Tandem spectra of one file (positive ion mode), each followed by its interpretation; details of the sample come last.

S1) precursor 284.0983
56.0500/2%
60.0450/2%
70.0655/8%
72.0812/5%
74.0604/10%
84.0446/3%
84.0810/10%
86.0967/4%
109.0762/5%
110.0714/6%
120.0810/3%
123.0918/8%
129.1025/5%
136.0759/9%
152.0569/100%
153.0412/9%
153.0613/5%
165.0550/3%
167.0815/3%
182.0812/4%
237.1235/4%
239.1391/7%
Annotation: C10H14N5O5+; most likely C10H13N5O5 as [M+H]+. No structure assigned. (p = 1.00). Retention 0.4 min.
Candidates for C10H13N5O5 [M+H]+, with the chance of each: Guanosine, Nc1nc2c(ncn2C2OC(CO)C(O)C2O)c(=O)[nH]1 0.20; Crotonoside, Nc1nc(O)nc2c1ncn2C1OC(CO)C(O)C1O 0.05; Nc1nc2c(ncn2CC2OC(O)C(O)C2O)c(=O)[nH]1 0.03; none of these 0.72
Annotated peaks: m/z 70.0655 C4H8N+; m/z 72.0812 C4H10N+; m/z 74.0604 C3H8NO+; m/z 84.0810 C5H10N+; m/z 109.0762 C6H9N2+; m/z 110.0714 C5H8N3+; m/z 123.0918 C7H11N2+; m/z 136.0759 C8H10NO+; m/z 152.0569 C5H6N5O+; m/z 153.0412 C5H5N4O2+

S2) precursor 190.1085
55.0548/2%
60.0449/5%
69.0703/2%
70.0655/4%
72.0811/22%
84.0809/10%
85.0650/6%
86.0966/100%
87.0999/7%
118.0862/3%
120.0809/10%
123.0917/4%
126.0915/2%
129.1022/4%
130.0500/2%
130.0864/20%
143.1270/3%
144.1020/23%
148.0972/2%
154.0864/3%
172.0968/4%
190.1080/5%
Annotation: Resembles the [M+H]+ spectrum of Gly-Ile (CCC(C)C(NC(=O)CN)C(=O)O, m/z 189.1234); the precursor differs by +O -HN. That gives C8H15NO4 ([M+H]+). The formula is firmer than the structure. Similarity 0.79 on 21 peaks. Retention 0.5 min.
Annotated peaks: m/z 55.0548 C4H7+; m/z 60.0449 C2H6NO+; m/z 69.0703 C5H9+; m/z 70.0655 C4H8N+; m/z 72.0811 C4H10N+; m/z 84.0809 C5H10N+; m/z 85.0650 C5H9O+; m/z 86.0966 C5H12N+; m/z 118.0862 C5H12NO2+ (loss of C3H4O2); m/z 126.0915 C7H12NO+ (loss of CH2O2 + H2O); m/z 130.0500 C5H8NO3+ (loss of C3H8O); m/z 130.0864 C6H12NO2+ (loss of C2H4O2); m/z 144.1020 C7H14NO2+ (loss of CH2O2); m/z 148.0972 C6H14NO3+ (loss of C2H2O); m/z 172.0968 C8H14NO3+ (loss of H2O); m/z 190.1080 C8H16NO4+ (precursor)

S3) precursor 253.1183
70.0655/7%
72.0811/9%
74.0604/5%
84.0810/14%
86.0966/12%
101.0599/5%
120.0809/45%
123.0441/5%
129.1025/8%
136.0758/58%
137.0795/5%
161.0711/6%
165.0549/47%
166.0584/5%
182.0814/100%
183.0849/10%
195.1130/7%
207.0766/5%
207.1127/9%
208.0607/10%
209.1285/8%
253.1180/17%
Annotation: C12H17N2O4+; most likely C12H16N2O4 as [M+H]+. No structure assigned. (p = 0.88). Retention 0.5 min.
Candidates for C12H16N2O4 [M+H]+, with the chance of each: CC(N)C(=O)NC(Cc1ccc(O)cc1)C(=O)O 0.30; H-Beta-Ala-Tyr-OH, NCCC(=O)NC(Cc1ccc(O)cc1)C(=O)O 0.09; CNCC(=O)NC(Cc1ccc(O)cc1)C(=O)O 0.06; none of these 0.55
Annotated peaks: m/z 70.0655 C4H8N+; m/z 72.0811 C4H10N+; m/z 74.0604 C3H8NO+; m/z 84.0810 C5H10N+; m/z 86.0966 C5H12N+; m/z 101.0599 C5H9O2+; m/z 120.0809 C8H10N+; m/z 123.0441 C7H7O2+; m/z 129.1025 C6H13N2O+; m/z 136.0758 C8H10NO+; m/z 161.0711 C9H9N2O+ (loss of C3H8O3); m/z 165.0549 C9H9O3+ (loss of C3H8N2O); m/z 182.0814 C9H12NO3+ (loss of C3H5NO); m/z 195.1130 C10H15N2O2+ (loss of C2H2O2); m/z 207.0766 C10H11N2O3+ (loss of C2H6O); m/z 207.1127 C11H15N2O2+ (loss of CH2O2); m/z 208.0607 C10H10NO4+ (loss of C2H7N); m/z 209.1285 C11H17N2O2+ (loss of CO2); m/z 253.1180 C12H17N2O4+ (precursor)

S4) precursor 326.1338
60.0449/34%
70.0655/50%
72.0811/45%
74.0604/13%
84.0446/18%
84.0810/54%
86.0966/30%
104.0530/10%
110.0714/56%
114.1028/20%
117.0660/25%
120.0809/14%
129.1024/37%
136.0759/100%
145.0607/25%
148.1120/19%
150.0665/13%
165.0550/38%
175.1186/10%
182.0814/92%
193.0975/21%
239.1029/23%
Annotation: C14H20N3O6+; most likely C14H19N3O6 as [M+H]+. No structure assigned. (p = 0.98). Retention 0.5 min.
Candidates for C14H19N3O6 [M+H]+, with the chance of each: Ser-Gly-Tyr, NC(CO)C(=O)NCC(=O)NC(Cc1ccc(O)cc1)C(=O)O 0.48; Gly-Ser-Tyr, NCC(=O)NC(CO)C(=O)NC(Cc1ccc(O)cc1)C(=O)O 0.05; none of these 0.47
Annotated peaks: m/z 60.0449 C2H6NO+; m/z 70.0655 C4H8N+; m/z 72.0811 C4H10N+; m/z 74.0604 C3H8NO+; m/z 84.0446 C4H6NO+; m/z 84.0810 C5H10N+; m/z 86.0966 C5H12N+; m/z 110.0714 C5H8N3+; m/z 114.1028 C5H12N3+; m/z 117.0660 C4H9N2O2+; m/z 120.0809 C8H10N+; m/z 129.1024 C6H13N2O+; m/z 136.0759 C8H10NO+; m/z 145.0607 C5H9N2O3+; m/z 148.1120 C10H14N+; m/z 150.0665 C7H8N3O+; m/z 165.0550 C9H9O3+; m/z 182.0814 C9H12NO3+; m/z 193.0975 C10H13N2O2+; m/z 239.1029 C11H15N2O4+ (loss of C3H5NO2)

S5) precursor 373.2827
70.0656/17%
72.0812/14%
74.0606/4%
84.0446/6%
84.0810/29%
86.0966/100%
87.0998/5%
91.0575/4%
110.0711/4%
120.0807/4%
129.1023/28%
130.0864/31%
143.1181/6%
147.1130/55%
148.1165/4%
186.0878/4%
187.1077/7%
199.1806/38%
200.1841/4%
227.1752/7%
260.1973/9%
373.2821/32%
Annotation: [M+H]+ of isoleucylisoleucyllysine (C18H36N4O4); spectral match. CCC(C)C(N)C(=O)NC(C(=O)NC(CCCCN)C(=O)O)C(C)CC No standard was run, so an isomer is possible. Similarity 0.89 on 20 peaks. Retention 0.5 min.
Annotated peaks: m/z 70.0656 C4H8N+; m/z 72.0812 C4H10N+; m/z 74.0606 C3H8NO+; m/z 84.0446 C4H6NO+; m/z 84.0810 C5H10N+; m/z 86.0966 C5H12N+; m/z 110.0711 C5H8N3+; m/z 120.0807 C8H10N+; m/z 129.1023 C6H13N2O+; m/z 130.0864 C6H12NO2+; m/z 147.1130 C6H15N2O2+; m/z 199.1806 C11H23N2O+; m/z 227.1752 C12H23N2O2+; m/z 260.1973 C12H26N3O3+; m/z 373.2821 C18H37N4O4+ (precursor)

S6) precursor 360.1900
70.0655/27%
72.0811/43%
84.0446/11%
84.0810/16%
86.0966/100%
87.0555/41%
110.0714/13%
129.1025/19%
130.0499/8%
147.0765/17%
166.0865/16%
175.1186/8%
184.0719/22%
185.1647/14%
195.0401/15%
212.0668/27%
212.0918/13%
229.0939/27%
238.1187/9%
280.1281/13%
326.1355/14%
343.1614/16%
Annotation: C14H26N5O6+; most likely C14H25N5O6 as [M+H]+. No structure assigned. (p = 0.92). Retention 0.6 min.
Candidates for C14H25N5O6 [M+H]+, with the chance of each: Asn-Asn-Ile, CCC(C)C(NC(=O)C(CC(N)=O)NC(=O)C(N)CC(N)=O)C(=O)O 0.23; Asn-Asn-Leu, CC(C)CC(NC(=O)C(CC(N)=O)NC(=O)C(N)CC(N)=O)C(=O)O 0.08; none of these 0.69
Annotated peaks: m/z 70.0655 C4H8N+; m/z 72.0811 C4H10N+; m/z 84.0446 C4H6NO+; m/z 84.0810 C5H10N+; m/z 86.0966 C5H12N+; m/z 87.0555 C3H7N2O+; m/z 110.0714 C5H8N3+; m/z 129.1025 C6H13N2O+; m/z 130.0499 C5H8NO3+; m/z 147.0765 C5H11N2O3+; m/z 166.0865 C9H12NO2+; m/z 175.1186 C6H15N4O2+; m/z 184.0719 C7H10N3O3+; m/z 185.1647 C10H21N2O+; m/z 195.0401 C8H7N2O4+; m/z 212.0668 C8H10N3O4+; m/z 229.0939 C8H13N4O4+; m/z 238.1187 C11H16N3O3+; m/z 280.1281 C13H18N3O4+ (loss of CH8N2O2); m/z 343.1614 C14H23N4O6+ (loss of NH3)

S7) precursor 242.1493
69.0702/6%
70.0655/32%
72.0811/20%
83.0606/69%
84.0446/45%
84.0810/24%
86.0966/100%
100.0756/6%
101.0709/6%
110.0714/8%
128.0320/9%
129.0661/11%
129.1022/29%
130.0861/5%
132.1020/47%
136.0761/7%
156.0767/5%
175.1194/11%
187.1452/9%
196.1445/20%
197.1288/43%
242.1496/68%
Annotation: The ion is C11H20N3O3+. (p = 0.99). Retention 0.6 min.
Annotated peaks: m/z 69.0702 C5H9+; m/z 70.0655 C4H8N+; m/z 72.0811 C4H10N+; m/z 83.0606 C4H7N2+; m/z 84.0446 C4H6NO+; m/z 84.0810 C5H10N+; m/z 86.0966 C5H12N+; m/z 100.0756 C5H10NO+; m/z 101.0709 C4H9N2O+; m/z 110.0714 C5H8N3+; m/z 129.0661 C5H9N2O2+; m/z 129.1022 C6H13N2O+; m/z 130.0861 C6H12NO2+; m/z 132.1020 C6H14NO2+; m/z 136.0761 C8H10NO+; m/z 156.0767 C6H10N3O2+ (loss of C5H10O); m/z 187.1452 C9H19N2O2+ (loss of C2HNO); m/z 196.1445 C10H18N3O+ (loss of CH2O2); m/z 197.1288 C10H17N2O2+ (loss of CH3NO); m/z 242.1496 C11H20N3O3+ (precursor)

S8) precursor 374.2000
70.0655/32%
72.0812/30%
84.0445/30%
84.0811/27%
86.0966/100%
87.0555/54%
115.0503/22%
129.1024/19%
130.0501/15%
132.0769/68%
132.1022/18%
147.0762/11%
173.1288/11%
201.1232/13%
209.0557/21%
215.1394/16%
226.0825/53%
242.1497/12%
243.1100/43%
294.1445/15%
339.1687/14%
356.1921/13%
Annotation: C15H28N5O6+; most likely C15H27N5O6 as [M+H]+. No structure assigned. (p = 0.99). Retention 0.7 min.
Candidates for C15H27N5O6 [M+H]+, with the chance of each: Asn-Gln-Ile, CCC(C)C(NC(=O)C(CCC(N)=O)NC(=O)C(N)CC(N)=O)C(=O)O 0.09; Asn-Gln-Leu, CC(C)CC(NC(=O)C(CCC(N)=O)NC(=O)C(N)CC(N)=O)C(=O)O 0.07; none of these 0.84
Annotated peaks: m/z 70.0655 C4H8N+; m/z 72.0812 C4H10N+; m/z 84.0445 C4H6NO+; m/z 84.0811 C5H10N+; m/z 86.0966 C5H12N+; m/z 87.0555 C3H7N2O+; m/z 115.0503 C4H7N2O2+; m/z 129.1024 C6H13N2O+; m/z 130.0501 C5H8NO3+; m/z 132.0769 C4H10N3O2+; m/z 132.1022 C6H14NO2+; m/z 147.0762 C5H11N2O3+; m/z 173.1288 C8H17N2O2+; m/z 201.1232 C9H17N2O3+; m/z 215.1394 C10H19N2O3+; m/z 226.0825 C9H12N3O4+; m/z 242.1497 C11H20N3O3+; m/z 243.1100 C9H15N4O4+; m/z 294.1445 C14H20N3O4+ (loss of CH8N2O2); m/z 339.1687 C15H23N4O5+ (loss of H2O + NH3); m/z 356.1921 C15H26N5O5+ (loss of H2O)

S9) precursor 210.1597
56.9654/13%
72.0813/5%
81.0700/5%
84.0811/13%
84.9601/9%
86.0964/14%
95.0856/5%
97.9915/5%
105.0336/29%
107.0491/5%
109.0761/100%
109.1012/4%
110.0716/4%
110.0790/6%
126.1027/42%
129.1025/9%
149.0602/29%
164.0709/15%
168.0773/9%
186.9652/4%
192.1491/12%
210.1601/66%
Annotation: C11H20N3O+; most likely C11H19N3O as [M+H]+. No structure assigned. (p = 0.97). Retention 0.9 min.
Annotated peaks: m/z 72.0813 C4H10N+; m/z 81.0700 C6H9+; m/z 84.0811 C5H10N+; m/z 86.0964 C5H12N+; m/z 95.0856 C7H11+; m/z 105.0336 C7H5O+; m/z 107.0491 C7H7O+; m/z 109.0761 C6H9N2+; m/z 126.1027 C6H12N3+ (loss of C5H8O); m/z 129.1025 C6H13N2O+ (loss of C5H7N); m/z 192.1491 C11H18N3+ (loss of H2O); m/z 210.1601 C11H20N3O+ (precursor)

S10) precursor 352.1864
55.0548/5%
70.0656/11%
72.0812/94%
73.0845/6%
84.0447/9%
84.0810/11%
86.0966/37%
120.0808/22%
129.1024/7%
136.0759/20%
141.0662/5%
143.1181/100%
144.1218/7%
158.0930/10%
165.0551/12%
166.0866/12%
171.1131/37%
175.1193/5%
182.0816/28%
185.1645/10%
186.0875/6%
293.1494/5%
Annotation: C17H26N3O5+; most likely C17H25N3O5 as [M+H]+. No structure assigned. (p = 0.95). Retention 1.3 min.
Candidates for C17H25N3O5 [M+H]+, with the chance of each: Ala-Val-Tyr, CC(N)C(=O)NC(C(=O)NC(Cc1ccc(O)cc1)C(=O)O)C(C)C 0.51; Val-Ala-Tyr, CC(NC(=O)C(N)C(C)C)C(=O)NC(Cc1ccc(O)cc1)C(=O)O 0.10; Gly-Leu-Tyr, CC(C)CC(NC(=O)CN)C(=O)NC(Cc1ccc(O)cc1)C(=O)O 0.08; none of these 0.31
Annotated peaks: m/z 55.0548 C4H7+; m/z 70.0656 C4H8N+; m/z 72.0812 C4H10N+; m/z 84.0447 C4H6NO+; m/z 84.0810 C5H10N+; m/z 86.0966 C5H12N+; m/z 120.0808 C8H10N+; m/z 129.1024 C6H13N2O+; m/z 136.0759 C8H10NO+; m/z 141.0662 C6H9N2O2+; m/z 143.1181 C7H15N2O+; m/z 158.0930 C6H12N3O2+; m/z 165.0551 C9H9O3+; m/z 166.0866 C9H12NO2+; m/z 171.1131 C8H15N2O2+; m/z 182.0816 C9H12NO3+; m/z 185.1645 C10H21N2O+; m/z 186.0875 C7H12N3O3+; m/z 293.1494 C15H21N2O4+ (loss of C2H5NO)

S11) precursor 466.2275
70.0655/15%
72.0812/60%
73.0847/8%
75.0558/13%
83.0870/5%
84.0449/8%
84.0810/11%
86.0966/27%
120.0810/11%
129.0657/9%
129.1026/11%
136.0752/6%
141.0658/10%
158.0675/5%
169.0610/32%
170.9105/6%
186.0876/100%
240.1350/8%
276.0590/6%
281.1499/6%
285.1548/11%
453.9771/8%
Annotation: C21H32N5O7+; most likely C21H31N5O7 as [M+H]+. No structure assigned. (p = 0.93). Retention 1.3 min.
Annotated peaks: m/z 70.0655 C4H8N+; m/z 72.0812 C4H10N+; m/z 75.0558 C2H7N2O+; m/z 84.0449 C4H6NO+; m/z 84.0810 C5H10N+; m/z 86.0966 C5H12N+; m/z 120.0810 C8H10N+; m/z 129.0657 C5H9N2O2+; m/z 129.1026 C6H13N2O+; m/z 136.0752 C8H10NO+; m/z 141.0658 C6H9N2O2+; m/z 169.0610 C7H9N2O3+; m/z 186.0876 C7H12N3O3+; m/z 240.1350 C11H18N3O3+; m/z 276.0590 C7H10N5O7+; m/z 281.1499 C14H21N2O4+; m/z 285.1548 C12H21N4O4+

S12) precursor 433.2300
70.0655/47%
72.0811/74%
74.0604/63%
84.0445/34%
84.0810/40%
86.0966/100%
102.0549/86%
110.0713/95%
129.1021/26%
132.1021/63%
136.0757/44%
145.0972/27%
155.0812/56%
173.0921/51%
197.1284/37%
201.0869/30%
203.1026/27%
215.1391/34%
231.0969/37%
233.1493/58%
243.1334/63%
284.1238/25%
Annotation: C18H33N4O8+; most likely C18H32N4O8 as [M+H]+. No structure assigned. (p = 0.97). Retention 1.5 min.
Annotated peaks: m/z 70.0655 C4H8N+; m/z 72.0811 C4H10N+; m/z 74.0604 C3H8NO+; m/z 84.0445 C4H6NO+; m/z 84.0810 C5H10N+; m/z 86.0966 C5H12N+; m/z 102.0549 C4H8NO2+; m/z 110.0713 C5H8N3+; m/z 129.1021 C6H13N2O+; m/z 132.1021 C6H14NO2+; m/z 136.0757 C8H10NO+; m/z 145.0972 C6H13N2O2+; m/z 155.0812 C7H11N2O2+; m/z 173.0921 C7H13N2O3+; m/z 197.1284 C10H17N2O2+; m/z 201.0869 C8H13N2O4+; m/z 203.1026 C8H15N2O4+; m/z 215.1391 C10H19N2O3+; m/z 231.0969 C9H15N2O5+; m/z 233.1493 C10H21N2O4+; m/z 243.1334 C11H19N2O4+; m/z 284.1238 C12H18N3O5+

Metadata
Source: Rattus norvegicus
MS platform: Q Exactive
Sample: material: feces
Dataset: ONR RatStudy
Accession: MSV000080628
